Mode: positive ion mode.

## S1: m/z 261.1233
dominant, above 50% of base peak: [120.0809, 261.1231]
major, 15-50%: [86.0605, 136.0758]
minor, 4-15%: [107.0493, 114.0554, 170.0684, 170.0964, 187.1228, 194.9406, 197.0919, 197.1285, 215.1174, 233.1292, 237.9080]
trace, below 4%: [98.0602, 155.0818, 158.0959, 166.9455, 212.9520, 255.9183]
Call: Ion formula C14H17N2O3+; adduct and structure open. Class: Carboxylic acids and derivatives. Confidence 1.00. Eluted at 34 s.
Peak formulas, by exact mass: 86.0605: C4H8NO+; 98.0602: C5H8NO+; 107.0493: C7H7O+; 114.0554: C5H8NO2+; 120.0809: C8H10N+; 136.0758: C8H10NO+; 155.0818: C7H11N2O2+; 170.0964: C12H12N+ loss of C2H5NO3; 187.1228: C12H15N2+ loss of C2H2O3; 197.0919: C9H13N2O3+ loss of C5H4; 215.1174: C13H15N2O+ loss of CH2O2; 233.1292: C13H17N2O2+ loss of CO; 261.1231: C14H17N2O3+ (precursor)

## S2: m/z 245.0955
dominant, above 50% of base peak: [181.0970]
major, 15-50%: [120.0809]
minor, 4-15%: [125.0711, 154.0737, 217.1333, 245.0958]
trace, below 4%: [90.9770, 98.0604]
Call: Ion C10H17N2O3S+, likely [M+H]+ of C10H16N2O3S; structure open. Class: Carboxylic acids and derivatives. Confidence 0.99. Eluted at 36 s.
Peak formulas, by exact mass: 120.0809: C8H10N+; 125.0711: C6H9N2O+; 181.0970: C9H13N2O2+ loss of CH4OS; 245.0958: C10H17N2O3S+ (precursor)
Candidates for C10H16N2O3S [M+H]+, with the chance of each: Cyclo(L-Pro-OMet), C[S+]([O-])CCC1NC(=O)C2CCCN2C1=O 0.24; something else 0.76

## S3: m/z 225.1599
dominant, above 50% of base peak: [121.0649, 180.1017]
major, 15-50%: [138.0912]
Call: Ion formula C12H21N2O2+; adduct and structure open. Class: Phenols. Confidence 1.00. Eluted at 38 s.
Peak formulas, by exact mass: 121.0649: C8H9O+; 138.0912: C8H12NO+ loss of C4H9NO; 180.1017: C10H14NO2+ loss of C2H7N
Candidates for C12H17NO2 [M+NH4]+, with the chance of each: C4 0 N-Acyl Tyramine, CCCC(=O)NCCc1ccc(O)cc1 0.13; something else 0.87

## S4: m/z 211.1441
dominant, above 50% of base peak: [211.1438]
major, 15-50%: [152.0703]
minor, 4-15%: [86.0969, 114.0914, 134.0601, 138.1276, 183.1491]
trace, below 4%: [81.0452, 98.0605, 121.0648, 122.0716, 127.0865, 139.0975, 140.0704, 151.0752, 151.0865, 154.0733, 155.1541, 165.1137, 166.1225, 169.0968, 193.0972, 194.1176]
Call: Ion formula C11H19N2O2+; adduct and structure open. Class: Carboxylic acids and derivatives. Confidence 1.00. Eluted at 42 s.
Peak formulas, by exact mass: 81.0452: C4H5N2+; 86.0969: C5H12N+; 98.0605: C5H8NO+; 114.0914: C6H12NO+ loss of C5H7NO; 127.0865: C6H11N2O+ loss of C5H8O; 134.0601: C8H8NO+ loss of C3H11NO; 138.1276: C9H16N+ loss of C2H3NO2; 140.0704: C7H10NO2+ loss of C4H9N; 151.0865: C8H11N2O+ loss of C3H8O; 152.0703: C8H10NO2+ loss of C3H9N; 155.1541: C9H19N2+ loss of C2O2; 166.1225: C10H16NO+ loss of CH3NO; 183.1491: C10H19N2O+ loss of CO; 194.1176: C11H16NO2+ loss of NH3; 211.1438: C11H19N2O2+ (precursor)

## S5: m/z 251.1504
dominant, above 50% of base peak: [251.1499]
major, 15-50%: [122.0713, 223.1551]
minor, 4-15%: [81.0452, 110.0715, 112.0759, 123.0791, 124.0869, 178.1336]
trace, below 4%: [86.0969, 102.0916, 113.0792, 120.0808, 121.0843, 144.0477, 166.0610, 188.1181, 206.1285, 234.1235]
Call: Tentative composition C12H19N4O2+. Confidence 0.51. Eluted at 51 s.
Peak formulas, by exact mass: 81.0452: C4H5N2+; 102.0916: C5H12NO+; 110.0715: C5H8N3+; 112.0759: C6H10NO+; 120.0808: C8H10N+; 122.0713: C6H8N3+; 123.0791: C6H9N3+•; 124.0869: C6H10N3+; 166.0610: C7H8N3O2+ loss of C5H11N; 178.1336: C10H16N3+ loss of C2H3NO2; 206.1285: C11H16N3O+ loss of CH3NO; 223.1551: C11H19N4O+ loss of CO; 251.1499: C12H19N4O2+ (precursor)
Candidates for C12H18N4O2 [M+H]+, with the chance of each: CC(=CCCO)N(C=O)Cc1cnc(C)nc1N 0.20; Cyclo(histidyl-leucyl), CC(C)CC1NC(=O)C(Cc2cnc[nH]2)NC1=O 0.12; something else 0.68

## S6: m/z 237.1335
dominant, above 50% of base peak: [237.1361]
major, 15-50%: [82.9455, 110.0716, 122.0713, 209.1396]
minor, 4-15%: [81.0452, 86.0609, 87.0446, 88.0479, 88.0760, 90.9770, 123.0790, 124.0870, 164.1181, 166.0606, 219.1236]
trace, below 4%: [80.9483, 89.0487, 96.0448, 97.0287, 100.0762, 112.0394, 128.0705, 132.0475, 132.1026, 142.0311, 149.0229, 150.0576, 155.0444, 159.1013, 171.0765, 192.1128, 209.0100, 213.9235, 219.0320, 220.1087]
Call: Ion formula C11H17N4O2+; adduct and structure open. Confidence 0.97. Eluted at 53 s.
Peak formulas, by exact mass: 81.0452: C4H5N2+; 86.0609: C4H8NO+; 87.0446: C4H7O2+; 88.0760: C4H10NO+; 96.0448: C5H6NO+; 97.0287: C5H5O2+; 100.0762: C5H10NO+; 110.0716: C5H8N3+; 112.0394: C5H6NO2+; 122.0713: C6H8N3+; 123.0790: C6H9N3+•; 124.0870: C6H10N3+; 128.0705: C6H10NO2+; 132.1026: C6H14NO2+; 164.1181: C9H14N3+ loss of C2H3NO2; 166.0606: C7H8N3O2+ loss of C4H9N; 192.1128: C10H14N3O+ loss of CH3NO; 209.1396: C10H17N4O+ loss of CO; 219.1236: C11H15N4O+ loss of H2O; 220.1087: C11H14N3O2+ loss of NH3; 237.1361: C11H17N4O2+ (precursor)

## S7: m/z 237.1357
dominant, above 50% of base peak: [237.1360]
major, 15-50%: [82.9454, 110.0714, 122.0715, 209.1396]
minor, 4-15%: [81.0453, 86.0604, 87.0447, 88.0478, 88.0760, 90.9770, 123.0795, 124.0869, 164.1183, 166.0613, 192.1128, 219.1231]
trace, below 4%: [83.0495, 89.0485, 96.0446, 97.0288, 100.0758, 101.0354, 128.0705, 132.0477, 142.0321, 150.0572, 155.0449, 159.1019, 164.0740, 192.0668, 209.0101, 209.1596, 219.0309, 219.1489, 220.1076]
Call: Ion formula C11H17N4O2+; adduct and structure open. Confidence 0.97. Eluted at 54 s.
Peak formulas, by exact mass: 81.0453: C4H5N2+; 86.0604: C4H8NO+; 87.0447: C4H7O2+; 88.0760: C4H10NO+; 96.0446: C5H6NO+; 97.0288: C5H5O2+; 100.0758: C5H10NO+; 101.0354: C3H5N2O2+; 110.0714: C5H8N3+; 122.0715: C6H8N3+; 123.0795: C6H9N3+•; 124.0869: C6H10N3+; 128.0705: C6H10NO2+; 164.1183: C9H14N3+ loss of C2H3NO2; 166.0613: C7H8N3O2+ loss of C4H9N; 192.1128: C10H14N3O+ loss of CH3NO; 209.1396: C10H17N4O+ loss of CO; 220.1076: C11H14N3O2+ loss of NH3; 237.1360: C11H17N4O2+ (precursor)

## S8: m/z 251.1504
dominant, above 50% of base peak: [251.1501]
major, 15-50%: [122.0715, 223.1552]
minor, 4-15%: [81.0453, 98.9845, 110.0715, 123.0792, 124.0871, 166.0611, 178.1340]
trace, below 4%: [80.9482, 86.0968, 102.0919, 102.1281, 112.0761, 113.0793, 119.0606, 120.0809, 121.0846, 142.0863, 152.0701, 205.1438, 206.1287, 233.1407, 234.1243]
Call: Tentative composition C12H19N4O2+. Confidence 0.51. Eluted at 56 s.
Peak formulas, by exact mass: 81.0453: C4H5N2+; 86.0968: C5H12N+; 102.0919: C5H12NO+; 102.1281: C6H16N+; 110.0715: C5H8N3+; 120.0809: C8H10N+; 122.0715: C6H8N3+; 123.0792: C6H9N3+•; 124.0871: C6H10N3+; 142.0863: C7H12NO2+; 152.0701: C8H10NO2+ loss of C4H9N3; 166.0611: C7H8N3O2+ loss of C5H11N; 178.1340: C10H16N3+ loss of C2H3NO2; 206.1287: C11H16N3O+ loss of CH3NO; 223.1552: C11H19N4O+ loss of CO; 234.1243: C12H16N3O2+ loss of NH3; 251.1501: C12H19N4O2+ (precursor)
Candidates for C12H18N4O2 [M+H]+, with the chance of each: CC(=CCCO)N(C=O)Cc1cnc(C)nc1N 0.20; Cyclo(histidyl-leucyl), CC(C)CC1NC(=O)C(Cc2cnc[nH]2)NC1=O 0.12; something else 0.68

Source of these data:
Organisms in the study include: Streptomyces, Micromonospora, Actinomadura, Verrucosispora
MS platform: Q Exactive
Time: 7 days
Material: bacterial culture crude extract
Method: Q Exactive, C18, positive mode
Strain: PTE-023
Medium: medium A1
Extract: ethyl acetate
Project: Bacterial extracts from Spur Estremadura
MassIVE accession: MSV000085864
